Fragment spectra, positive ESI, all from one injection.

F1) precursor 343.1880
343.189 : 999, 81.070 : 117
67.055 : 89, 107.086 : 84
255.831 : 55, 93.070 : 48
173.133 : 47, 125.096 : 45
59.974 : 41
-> Composition C19H28NaO4+; not identified further. This ion alone may not settle the call. Eluted at 6.0 min.
Peak assignments: m/z 343.189 precursor; m/z 173.133 C13H17+; m/z 125.096 C8H13O+; m/z 107.086 C8H11+; m/z 93.070 C7H9+; m/z 81.070 C6H9+; m/z 67.055 C5H7+

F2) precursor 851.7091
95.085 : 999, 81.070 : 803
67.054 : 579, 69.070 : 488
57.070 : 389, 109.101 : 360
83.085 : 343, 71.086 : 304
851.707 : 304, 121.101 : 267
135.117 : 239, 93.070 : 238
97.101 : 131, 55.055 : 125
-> Likely formula C53H96O6 ([M+Na]+, ion C53H96NaO6+). Eluted at 11.3 min.
Peak assignments: m/z 851.707 precursor; m/z 135.117 C10H15+; m/z 121.101 C9H13+; m/z 109.101 C8H13+; m/z 97.101 C7H13+; m/z 95.085 C7H11+; m/z 93.070 C7H9+; m/z 83.085 C6H11+; m/z 81.070 C6H9+; m/z 71.086 C5H11+; m/z 69.070 C5H9+; m/z 67.054 C5H7+; m/z 57.070 C4H9+; m/z 55.055 C4H7+

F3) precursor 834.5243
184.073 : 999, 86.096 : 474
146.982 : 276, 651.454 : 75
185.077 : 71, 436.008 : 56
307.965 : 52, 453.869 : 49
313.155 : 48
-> Composition C44H78NNaO10P+; not identified further. This ion alone may not settle the call. Eluted at 8.2 min.
Peak assignments: m/z 146.982 C2H5NaO4P+; m/z 86.096 C5H12N+

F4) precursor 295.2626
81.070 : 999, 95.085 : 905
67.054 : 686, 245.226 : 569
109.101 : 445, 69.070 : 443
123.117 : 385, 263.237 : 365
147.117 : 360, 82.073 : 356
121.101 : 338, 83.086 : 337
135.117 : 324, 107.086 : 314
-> Composition C19H35O2+; not identified further. Eluted at 7.5 min.
Peak assignments: m/z 263.237 C18H31O+ loss of CH4O; m/z 245.226 C18H29+ loss of CH6O2; m/z 147.117 C11H15+; m/z 135.117 C10H15+; m/z 123.117 C9H15+; m/z 121.101 C9H13+; m/z 109.101 C8H13+; m/z 107.086 C8H11+; m/z 95.085 C7H11+; m/z 83.086 C6H11+; m/z 81.070 C6H9+; m/z 69.070 C5H9+; m/z 67.054 C5H7+

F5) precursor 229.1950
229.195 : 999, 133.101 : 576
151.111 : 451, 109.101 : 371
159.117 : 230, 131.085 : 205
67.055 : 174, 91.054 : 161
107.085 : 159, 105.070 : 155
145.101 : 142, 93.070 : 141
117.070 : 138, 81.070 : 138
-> Composition C17H25+; not identified further. Eluted at 7.1 min.
Chance of each structure for C17H26O [M+H-H2O]+: C=CCCCCCC(O)C=CC#CC=CCCC (in silico): 0.18; none of these: 0.82
Peak assignments: m/z 229.195 precursor; m/z 159.117 C12H15+ loss of C5H10; m/z 145.101 C11H13+ loss of C6H12; m/z 133.101 C10H13+ loss of C7H12; m/z 131.085 C10H11+ loss of C7H14; m/z 117.070 C9H9+; m/z 109.101 C8H13+; m/z 107.085 C8H11+; m/z 105.070 C8H9+; m/z 93.070 C7H9+; m/z 91.054 C7H7+; m/z 81.070 C6H9+; m/z 67.055 C5H7+

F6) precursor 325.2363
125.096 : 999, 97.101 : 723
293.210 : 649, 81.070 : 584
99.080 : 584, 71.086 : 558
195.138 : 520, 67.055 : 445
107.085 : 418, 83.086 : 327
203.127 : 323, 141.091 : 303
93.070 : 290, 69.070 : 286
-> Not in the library, but it fragments like FA 18:3;O offset by +30.0106 = +CH2O. So [M+H]+ of C19H32O4. The formula is firmer than the structure. Eluted at 6.6 min.
Peak assignments: m/z 195.138 C12H19O2+; m/z 125.096 C8H13O+; m/z 107.085 C8H11+; m/z 99.080 C6H11O+; m/z 97.101 C7H13+; m/z 93.070 C7H9+; m/z 83.086 C6H11+; m/z 81.070 C6H9+; m/z 71.086 C5H11+; m/z 69.070 C5H9+; m/z 67.055 C5H7+

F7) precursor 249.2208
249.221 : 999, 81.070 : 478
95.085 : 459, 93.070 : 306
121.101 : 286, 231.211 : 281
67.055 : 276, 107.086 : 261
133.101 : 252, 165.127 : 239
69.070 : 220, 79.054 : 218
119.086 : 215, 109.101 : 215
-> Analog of FA 18:4; mass difference -27.9949, -CO. Likely C17H28O, observed as [M+H]+. The formula is firmer than the structure. Eluted at 6.4 min.
Peak assignments: m/z 249.221 precursor; m/z 231.211 C17H27+ loss of H2O; m/z 165.127 C11H17O+ loss of C6H12; m/z 133.101 C10H13+; m/z 121.101 C9H13+; m/z 119.086 C9H11+; m/z 109.101 C8H13+; m/z 107.086 C8H11+; m/z 95.085 C7H11+; m/z 93.070 C7H9+; m/z 81.070 C6H9+; m/z 79.054 C6H7+; m/z 69.070 C5H9+; m/z 67.055 C5H7+

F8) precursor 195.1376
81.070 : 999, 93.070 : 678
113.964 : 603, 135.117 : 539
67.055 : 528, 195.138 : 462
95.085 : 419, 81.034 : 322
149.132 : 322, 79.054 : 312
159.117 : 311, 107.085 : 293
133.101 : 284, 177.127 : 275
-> Composition C12H19O2+; not identified further. Eluted at 6.5 min.
Peak assignments: m/z 195.138 precursor; m/z 177.127 C12H17O+ loss of H2O; m/z 159.117 C12H15+ loss of 2 H2O; m/z 149.132 C11H17+ loss of CH2O2; m/z 135.117 C10H15+ loss of C2H4O2; m/z 133.101 C10H13+ loss of C2H6O2; m/z 107.085 C8H11+ loss of C4H8O2; m/z 95.085 C7H11+; m/z 93.070 C7H9+; m/z 81.070 C6H9+; m/z 81.034 C5H5O+; m/z 79.054 C6H7+; m/z 67.055 C5H7+

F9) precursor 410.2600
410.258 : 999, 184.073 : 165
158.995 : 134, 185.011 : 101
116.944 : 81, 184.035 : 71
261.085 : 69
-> No confident match or formula. Eluted at 5.8 min.

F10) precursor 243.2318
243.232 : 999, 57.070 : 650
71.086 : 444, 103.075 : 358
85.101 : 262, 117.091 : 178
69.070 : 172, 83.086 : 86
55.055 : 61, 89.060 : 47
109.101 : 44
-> Likely formula C15H30O2 ([M+H]+, ion C15H31O2+). Eluted at 8.6 min.
Chance of each structure for C15H30O2 [M+H]+: Methyl tetradecanoate, CCCCCCCCCCCCCC(=O)OC: 0.10; none of these: 0.90
Peak assignments: m/z 243.232 precursor; m/z 117.091 C6H13O2+; m/z 109.101 C8H13+; m/z 103.075 C5H11O2+; m/z 85.101 C6H13+; m/z 83.086 C6H11+; m/z 71.086 C5H11+; m/z 69.070 C5H9+; m/z 57.070 C4H9+; m/z 55.055 C4H7+

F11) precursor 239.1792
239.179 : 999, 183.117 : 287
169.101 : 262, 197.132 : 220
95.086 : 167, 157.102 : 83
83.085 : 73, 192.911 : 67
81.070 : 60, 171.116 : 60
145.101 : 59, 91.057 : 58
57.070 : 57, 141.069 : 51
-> Composition C18H23+; not identified further. Eluted at 7.1 min.
Chance of each structure for C18H24O [M+H-H2O]+: CC12CCCC1c1ccc3c(c1CC2)CCC(O)C3: 0.08; CC12CCc3c(ccc4c3CCCC4)C1CCC2O: 0.08; none of these: 0.84
Peak assignments: m/z 239.179 precursor; m/z 197.132 C15H17+ loss of C3H6; m/z 183.117 C14H15+ loss of C4H8; m/z 171.116 C13H15+ loss of C5H8; m/z 169.101 C13H13+ loss of C5H10; m/z 157.102 C12H13+ loss of C6H10; m/z 145.101 C11H13+ loss of C7H10; m/z 141.069 C11H9+ loss of C7H14; m/z 95.086 C7H11+; m/z 83.085 C6H11+; m/z 81.070 C6H9+; m/z 57.070 C4H9+

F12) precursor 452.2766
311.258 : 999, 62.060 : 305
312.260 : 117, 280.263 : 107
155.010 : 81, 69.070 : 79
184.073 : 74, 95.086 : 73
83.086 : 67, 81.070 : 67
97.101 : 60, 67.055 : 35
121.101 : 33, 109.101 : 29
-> Composition C21H43NO7P+; not identified further. Eluted at 5.7 min.
Peak assignments: m/z 311.258 C19H35O3+; m/z 280.263 C18H34NO+; m/z 184.073 C5H15NO4P+; m/z 155.010 C3H8O5P+; m/z 97.101 C7H13+; m/z 95.086 C7H11+; m/z 83.086 C6H11+; m/z 81.070 C6H9+; m/z 69.070 C5H9+; m/z 62.060 C2H8NO+

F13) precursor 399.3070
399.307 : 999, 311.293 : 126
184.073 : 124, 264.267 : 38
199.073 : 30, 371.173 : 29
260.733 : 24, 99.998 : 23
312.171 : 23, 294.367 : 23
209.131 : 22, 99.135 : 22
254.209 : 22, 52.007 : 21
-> Unassigned. Eluted at 7.4 min.

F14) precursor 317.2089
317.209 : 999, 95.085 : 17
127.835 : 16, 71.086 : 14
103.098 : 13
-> Composition C18H30NaO3+; not identified further. This ion alone may not settle the call. Eluted at 6.4 min.
Peak assignments: m/z 317.209 precursor; m/z 95.085 C7H11+; m/z 71.086 C5H11+

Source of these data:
Sample origin: Mus musculus
Acquired on: Q Exactive
Material: kidney
Method: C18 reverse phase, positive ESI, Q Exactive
Extract: methanol-water (1:1)
Sex: female
Study: ABX 3D Mouse Plates 17-21
Keywords: Antibiotics, mouse models
MassIVE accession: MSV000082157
